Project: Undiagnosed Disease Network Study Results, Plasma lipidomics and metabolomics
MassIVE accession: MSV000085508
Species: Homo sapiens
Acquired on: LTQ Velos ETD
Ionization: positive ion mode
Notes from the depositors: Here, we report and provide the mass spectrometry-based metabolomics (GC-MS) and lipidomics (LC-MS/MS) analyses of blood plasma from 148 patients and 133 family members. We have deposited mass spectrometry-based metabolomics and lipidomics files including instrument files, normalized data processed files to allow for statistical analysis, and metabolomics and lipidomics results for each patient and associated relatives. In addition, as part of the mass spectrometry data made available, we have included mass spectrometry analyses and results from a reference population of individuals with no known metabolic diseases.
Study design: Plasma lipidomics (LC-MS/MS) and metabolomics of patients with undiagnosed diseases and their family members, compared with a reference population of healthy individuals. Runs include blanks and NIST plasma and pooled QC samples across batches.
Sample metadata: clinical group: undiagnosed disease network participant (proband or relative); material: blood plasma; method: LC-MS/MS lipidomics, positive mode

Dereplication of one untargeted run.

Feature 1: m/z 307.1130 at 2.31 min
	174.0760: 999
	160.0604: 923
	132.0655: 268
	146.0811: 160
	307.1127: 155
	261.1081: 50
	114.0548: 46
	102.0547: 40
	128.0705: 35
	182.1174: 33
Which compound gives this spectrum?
Fragments: 174.0760 C7H12NO4+, 160.0604 C6H10NO4+. C11H19N2O8+; most likely C11H18N2O8 as [M+H]+. No structure assigned. Estimated probability 0.99.
Candidates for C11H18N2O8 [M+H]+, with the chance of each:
CC(C(=O)O)N(CCN(CC(=O)O)CC(=O)O)CC(=O)O (14%)
COC(=O)CN(CCN(CC(=O)O)CC(=O)O)CC(=O)O (in silico) (4%)
CC(CN(CC(=O)O)CC(=O)O)N(CC(=O)O)CC(=O)O (3%)
something else (79%)

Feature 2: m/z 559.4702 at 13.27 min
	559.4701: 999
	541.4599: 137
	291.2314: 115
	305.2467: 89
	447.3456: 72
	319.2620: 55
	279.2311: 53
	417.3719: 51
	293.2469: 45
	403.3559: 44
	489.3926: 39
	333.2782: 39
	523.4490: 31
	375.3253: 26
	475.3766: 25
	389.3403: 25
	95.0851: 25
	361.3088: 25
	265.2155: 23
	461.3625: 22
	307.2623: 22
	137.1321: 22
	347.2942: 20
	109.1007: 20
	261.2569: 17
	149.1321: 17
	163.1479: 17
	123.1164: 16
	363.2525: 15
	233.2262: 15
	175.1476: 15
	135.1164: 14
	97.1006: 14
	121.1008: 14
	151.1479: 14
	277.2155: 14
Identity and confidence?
The ion is C36H63O4+. Estimated probability 0.96.

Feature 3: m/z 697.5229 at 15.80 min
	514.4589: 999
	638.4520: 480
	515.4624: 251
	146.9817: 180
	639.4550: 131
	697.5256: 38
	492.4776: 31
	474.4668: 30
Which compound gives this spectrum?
[M+Na]+ of SM 32:1;O2, C37H75N2O6P. Estimated probability 0.96.

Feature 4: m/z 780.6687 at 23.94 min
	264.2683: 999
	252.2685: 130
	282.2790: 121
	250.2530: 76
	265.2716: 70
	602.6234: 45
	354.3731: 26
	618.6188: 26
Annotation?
The ion is C47H90NO7+. Estimated probability 1.00.

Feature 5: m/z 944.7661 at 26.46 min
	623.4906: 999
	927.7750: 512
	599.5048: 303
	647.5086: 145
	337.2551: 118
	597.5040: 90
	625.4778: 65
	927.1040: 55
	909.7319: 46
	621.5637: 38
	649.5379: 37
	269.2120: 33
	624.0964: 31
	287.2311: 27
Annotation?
The ion is C61H102NO6+. Estimated probability 0.97.

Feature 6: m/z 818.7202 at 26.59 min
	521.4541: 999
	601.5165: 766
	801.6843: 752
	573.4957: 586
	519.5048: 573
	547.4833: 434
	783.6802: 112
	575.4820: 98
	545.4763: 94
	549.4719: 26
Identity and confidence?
Fragment formulas: 601.5165 C39H69O4+, 521.4541 C33H61O4+. The ion is C51H96NO6+. Estimated probability 0.98.
